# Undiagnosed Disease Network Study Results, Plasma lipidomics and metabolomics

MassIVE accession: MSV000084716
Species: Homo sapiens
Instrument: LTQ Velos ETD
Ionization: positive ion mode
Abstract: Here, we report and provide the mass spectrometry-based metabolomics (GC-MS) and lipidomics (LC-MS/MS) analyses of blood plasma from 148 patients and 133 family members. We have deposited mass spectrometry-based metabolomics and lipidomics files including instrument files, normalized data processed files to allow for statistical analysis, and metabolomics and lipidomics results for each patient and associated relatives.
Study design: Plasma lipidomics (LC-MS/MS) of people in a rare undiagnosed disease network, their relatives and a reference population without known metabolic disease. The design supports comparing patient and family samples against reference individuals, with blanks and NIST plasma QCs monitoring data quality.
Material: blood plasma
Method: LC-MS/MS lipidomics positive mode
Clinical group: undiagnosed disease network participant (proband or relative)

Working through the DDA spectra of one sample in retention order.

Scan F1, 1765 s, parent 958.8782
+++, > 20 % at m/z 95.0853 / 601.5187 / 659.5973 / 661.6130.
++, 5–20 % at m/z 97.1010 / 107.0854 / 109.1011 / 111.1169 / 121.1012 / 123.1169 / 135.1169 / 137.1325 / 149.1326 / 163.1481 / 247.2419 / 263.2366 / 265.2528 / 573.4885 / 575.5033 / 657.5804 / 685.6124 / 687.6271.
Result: Fragments: 661.6130 C43H81O4+, 659.5973 C43H79O4+, 601.5187 C39H69O4+. triacylglycerol; TG 58:3; C61H112O6; [M+NH4]+.

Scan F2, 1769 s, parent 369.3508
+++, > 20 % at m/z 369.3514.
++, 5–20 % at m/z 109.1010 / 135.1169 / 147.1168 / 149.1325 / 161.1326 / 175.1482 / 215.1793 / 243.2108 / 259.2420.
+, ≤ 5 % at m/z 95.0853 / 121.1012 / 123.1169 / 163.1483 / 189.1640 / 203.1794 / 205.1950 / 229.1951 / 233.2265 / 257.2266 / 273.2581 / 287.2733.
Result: Composition C27H45+; not identified further.

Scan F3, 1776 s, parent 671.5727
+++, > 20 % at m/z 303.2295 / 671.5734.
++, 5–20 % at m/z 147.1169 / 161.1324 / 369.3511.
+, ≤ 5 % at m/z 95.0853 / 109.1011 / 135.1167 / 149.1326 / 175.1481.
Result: Tentative: CE 18:2 (C45H76O2, [M+Na]+). Double-bond position and branching are not determined.

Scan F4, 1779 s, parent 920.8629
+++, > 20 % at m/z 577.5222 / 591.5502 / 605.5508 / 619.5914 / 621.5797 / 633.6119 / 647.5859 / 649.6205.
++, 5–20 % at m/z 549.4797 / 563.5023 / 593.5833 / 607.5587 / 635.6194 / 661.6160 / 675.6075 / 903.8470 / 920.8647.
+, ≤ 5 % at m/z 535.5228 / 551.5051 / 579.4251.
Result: Assigned ions: 621.5797 C40H77O4+, 605.5508 C39H73O4+, 563.5023 C36H67O4+, 551.5051 C35H67O4+. Composition C58H114NO6+; not identified further.

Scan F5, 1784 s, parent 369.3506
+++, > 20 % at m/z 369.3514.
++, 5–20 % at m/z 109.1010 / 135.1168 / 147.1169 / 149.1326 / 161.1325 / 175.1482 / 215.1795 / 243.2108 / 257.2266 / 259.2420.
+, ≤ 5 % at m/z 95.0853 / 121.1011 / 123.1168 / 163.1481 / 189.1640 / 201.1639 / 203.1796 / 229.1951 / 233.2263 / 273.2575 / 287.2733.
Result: Main product ions: 161.1325 C12H17+, 147.1169 C11H15+, 135.1168 C10H15+. Composition C27H45+; not identified further.

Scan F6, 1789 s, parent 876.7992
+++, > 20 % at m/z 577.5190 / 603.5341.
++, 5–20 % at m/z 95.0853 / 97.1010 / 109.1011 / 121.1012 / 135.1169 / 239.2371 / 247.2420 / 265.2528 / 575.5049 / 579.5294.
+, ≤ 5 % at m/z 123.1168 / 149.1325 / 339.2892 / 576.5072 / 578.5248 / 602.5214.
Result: [M+NH4]+ of TG 52:2, C55H102O6 (rule-based lipid annotation).

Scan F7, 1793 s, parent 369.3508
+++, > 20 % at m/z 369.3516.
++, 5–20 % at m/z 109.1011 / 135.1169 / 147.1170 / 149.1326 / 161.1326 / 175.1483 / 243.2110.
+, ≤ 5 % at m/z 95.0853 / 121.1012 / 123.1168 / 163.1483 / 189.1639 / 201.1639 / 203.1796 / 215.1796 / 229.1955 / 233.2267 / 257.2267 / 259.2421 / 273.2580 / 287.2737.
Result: Composition C27H45+; not identified further.

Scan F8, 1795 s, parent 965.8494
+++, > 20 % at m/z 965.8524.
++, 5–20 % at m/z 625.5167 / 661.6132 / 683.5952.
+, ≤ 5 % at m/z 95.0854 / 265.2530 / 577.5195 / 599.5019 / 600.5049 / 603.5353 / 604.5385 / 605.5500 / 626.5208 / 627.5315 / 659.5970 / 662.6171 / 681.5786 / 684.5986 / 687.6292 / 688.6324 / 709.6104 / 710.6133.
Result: Tentative composition C61H114NaO6+.

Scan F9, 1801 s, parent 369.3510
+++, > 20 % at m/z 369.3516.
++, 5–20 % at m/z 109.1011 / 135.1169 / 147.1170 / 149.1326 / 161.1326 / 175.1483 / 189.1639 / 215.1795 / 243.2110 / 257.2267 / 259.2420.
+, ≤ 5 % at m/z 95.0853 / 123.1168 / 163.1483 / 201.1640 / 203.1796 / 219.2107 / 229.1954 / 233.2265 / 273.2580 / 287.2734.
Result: Composition C27H45+; not identified further.

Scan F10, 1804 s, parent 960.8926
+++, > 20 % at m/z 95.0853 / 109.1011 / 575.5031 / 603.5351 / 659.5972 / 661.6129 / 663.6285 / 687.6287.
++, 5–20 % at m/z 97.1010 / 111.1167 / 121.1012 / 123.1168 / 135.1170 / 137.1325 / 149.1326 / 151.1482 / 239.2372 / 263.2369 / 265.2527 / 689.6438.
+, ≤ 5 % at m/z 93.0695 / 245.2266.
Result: [M+NH4]+ of TG 58:2, C61H114O6 (rule-based lipid annotation).

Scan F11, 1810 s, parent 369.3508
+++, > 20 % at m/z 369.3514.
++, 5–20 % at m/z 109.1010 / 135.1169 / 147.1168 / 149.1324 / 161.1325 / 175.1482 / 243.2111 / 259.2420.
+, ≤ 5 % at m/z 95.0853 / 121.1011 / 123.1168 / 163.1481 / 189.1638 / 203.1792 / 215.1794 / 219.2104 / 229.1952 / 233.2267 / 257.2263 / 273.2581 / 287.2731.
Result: Peaks explained: 161.1325 C12H17+, 147.1168 C11H15+. Composition C27H45+; not identified further. Likely class: Steroids and steroid derivatives.

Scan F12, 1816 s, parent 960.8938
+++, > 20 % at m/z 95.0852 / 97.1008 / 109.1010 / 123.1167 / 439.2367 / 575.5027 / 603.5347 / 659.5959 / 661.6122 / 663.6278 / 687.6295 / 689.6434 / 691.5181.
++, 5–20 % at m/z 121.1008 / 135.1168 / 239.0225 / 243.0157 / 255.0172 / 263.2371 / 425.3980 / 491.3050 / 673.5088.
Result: Peaks explained: 663.6278 C43H83O4+, 575.5027 C37H67O4+. Composition C61H118NO6+; not identified further.

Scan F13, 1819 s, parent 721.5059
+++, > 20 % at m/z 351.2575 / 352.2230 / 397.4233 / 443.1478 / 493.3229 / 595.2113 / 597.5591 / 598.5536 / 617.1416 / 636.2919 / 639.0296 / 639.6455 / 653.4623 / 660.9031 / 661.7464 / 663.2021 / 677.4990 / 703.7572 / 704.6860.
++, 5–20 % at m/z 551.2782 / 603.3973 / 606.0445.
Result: No confident match or formula.

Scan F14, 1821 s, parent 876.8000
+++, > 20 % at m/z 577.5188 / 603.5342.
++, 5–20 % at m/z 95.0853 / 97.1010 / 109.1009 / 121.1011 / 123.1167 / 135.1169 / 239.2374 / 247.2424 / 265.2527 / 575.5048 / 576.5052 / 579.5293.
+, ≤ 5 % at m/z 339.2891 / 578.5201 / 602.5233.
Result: triacylglycerol; TG 52:2; C55H102O6; [M+NH4]+.

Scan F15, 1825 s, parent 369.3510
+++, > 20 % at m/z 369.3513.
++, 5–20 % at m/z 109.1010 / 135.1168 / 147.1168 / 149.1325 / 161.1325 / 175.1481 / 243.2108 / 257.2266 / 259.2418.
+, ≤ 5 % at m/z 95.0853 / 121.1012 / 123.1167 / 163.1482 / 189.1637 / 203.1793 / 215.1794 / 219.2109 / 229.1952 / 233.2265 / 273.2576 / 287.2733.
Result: Composition C27H45+; not identified further.

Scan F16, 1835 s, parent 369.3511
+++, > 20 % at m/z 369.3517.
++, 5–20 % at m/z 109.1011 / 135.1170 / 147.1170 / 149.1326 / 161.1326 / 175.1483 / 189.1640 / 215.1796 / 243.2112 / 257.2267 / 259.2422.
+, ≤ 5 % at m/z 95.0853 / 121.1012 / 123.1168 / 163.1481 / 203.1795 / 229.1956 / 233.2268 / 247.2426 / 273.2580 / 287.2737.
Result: Composition C27H45+; not identified further.

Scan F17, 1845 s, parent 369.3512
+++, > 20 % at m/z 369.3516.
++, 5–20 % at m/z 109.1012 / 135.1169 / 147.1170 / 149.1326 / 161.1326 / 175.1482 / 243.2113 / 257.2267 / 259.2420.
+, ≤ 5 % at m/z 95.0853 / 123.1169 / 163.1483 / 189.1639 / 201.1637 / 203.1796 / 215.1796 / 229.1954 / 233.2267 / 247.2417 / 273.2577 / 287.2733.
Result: Composition C27H45+; not identified further.

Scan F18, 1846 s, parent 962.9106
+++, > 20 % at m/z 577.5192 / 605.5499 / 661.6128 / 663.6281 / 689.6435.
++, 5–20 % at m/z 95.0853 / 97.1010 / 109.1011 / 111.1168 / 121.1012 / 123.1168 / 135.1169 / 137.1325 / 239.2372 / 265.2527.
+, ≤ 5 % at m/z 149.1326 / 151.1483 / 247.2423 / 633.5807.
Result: triacylglycerol; TG 58:1; C61H116O6; [M+NH4]+. Sum composition; the individual chains are not resolved.

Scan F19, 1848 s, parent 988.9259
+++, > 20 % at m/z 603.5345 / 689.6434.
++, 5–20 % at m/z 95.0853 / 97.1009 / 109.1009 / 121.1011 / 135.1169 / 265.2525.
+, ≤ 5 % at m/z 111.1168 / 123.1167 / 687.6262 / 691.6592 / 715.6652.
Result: triacylglycerol; TG 60:2; C63H118O6; [M+NH4]+. Only the total of carbons and double bonds is known.

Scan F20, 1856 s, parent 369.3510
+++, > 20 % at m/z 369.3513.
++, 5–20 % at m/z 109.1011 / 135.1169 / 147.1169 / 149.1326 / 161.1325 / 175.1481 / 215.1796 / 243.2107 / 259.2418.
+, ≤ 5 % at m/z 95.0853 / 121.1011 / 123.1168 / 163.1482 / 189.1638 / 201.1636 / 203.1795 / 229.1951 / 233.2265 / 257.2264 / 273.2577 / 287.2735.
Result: Composition C27H45+; not identified further.

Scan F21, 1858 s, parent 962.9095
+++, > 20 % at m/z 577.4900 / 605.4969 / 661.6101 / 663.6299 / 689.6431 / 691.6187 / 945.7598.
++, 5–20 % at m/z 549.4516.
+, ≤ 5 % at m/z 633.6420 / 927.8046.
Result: Tentative composition C61H120NO6+.

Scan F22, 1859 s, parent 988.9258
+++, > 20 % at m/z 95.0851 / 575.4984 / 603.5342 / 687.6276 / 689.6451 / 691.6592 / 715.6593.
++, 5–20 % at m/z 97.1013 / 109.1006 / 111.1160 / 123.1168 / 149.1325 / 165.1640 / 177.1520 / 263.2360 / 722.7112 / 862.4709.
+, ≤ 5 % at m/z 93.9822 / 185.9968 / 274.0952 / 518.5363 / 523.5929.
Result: Lipid: TG 60:2 (C63H118O6, [M+NH4]+). Sum composition; the individual chains are not resolved.

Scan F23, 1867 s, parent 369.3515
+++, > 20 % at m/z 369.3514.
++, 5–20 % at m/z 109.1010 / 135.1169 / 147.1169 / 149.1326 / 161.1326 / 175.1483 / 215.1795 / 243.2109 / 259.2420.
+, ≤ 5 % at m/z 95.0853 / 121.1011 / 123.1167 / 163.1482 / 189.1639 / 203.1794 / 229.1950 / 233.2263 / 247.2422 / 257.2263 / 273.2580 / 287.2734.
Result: Composition C27H45+; not identified further. Likely class: Steroids and steroid derivatives.

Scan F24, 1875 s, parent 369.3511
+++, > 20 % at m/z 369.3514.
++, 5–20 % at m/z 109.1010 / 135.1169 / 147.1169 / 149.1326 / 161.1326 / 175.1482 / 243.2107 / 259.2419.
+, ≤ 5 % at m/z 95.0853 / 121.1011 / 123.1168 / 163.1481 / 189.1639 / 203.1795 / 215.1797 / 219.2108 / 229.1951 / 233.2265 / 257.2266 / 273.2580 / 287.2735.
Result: Fragment formulas: 175.1482 C13H19+, 161.1326 C12H17+, 147.1169 C11H15+, 135.1169 C10H15+. Composition C27H45+; not identified further.

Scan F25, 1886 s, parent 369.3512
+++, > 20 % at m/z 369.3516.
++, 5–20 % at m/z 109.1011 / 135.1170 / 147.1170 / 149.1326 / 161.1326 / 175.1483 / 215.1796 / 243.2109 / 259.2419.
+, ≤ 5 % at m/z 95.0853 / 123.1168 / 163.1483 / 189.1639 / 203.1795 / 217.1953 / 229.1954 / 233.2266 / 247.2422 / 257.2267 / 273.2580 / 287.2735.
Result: Assigned ions: 161.1326 C12H17+, 147.1170 C11H15+, 135.1170 C10H15+. Composition C27H45+; not identified further. Likely class: Steroids and steroid derivatives.
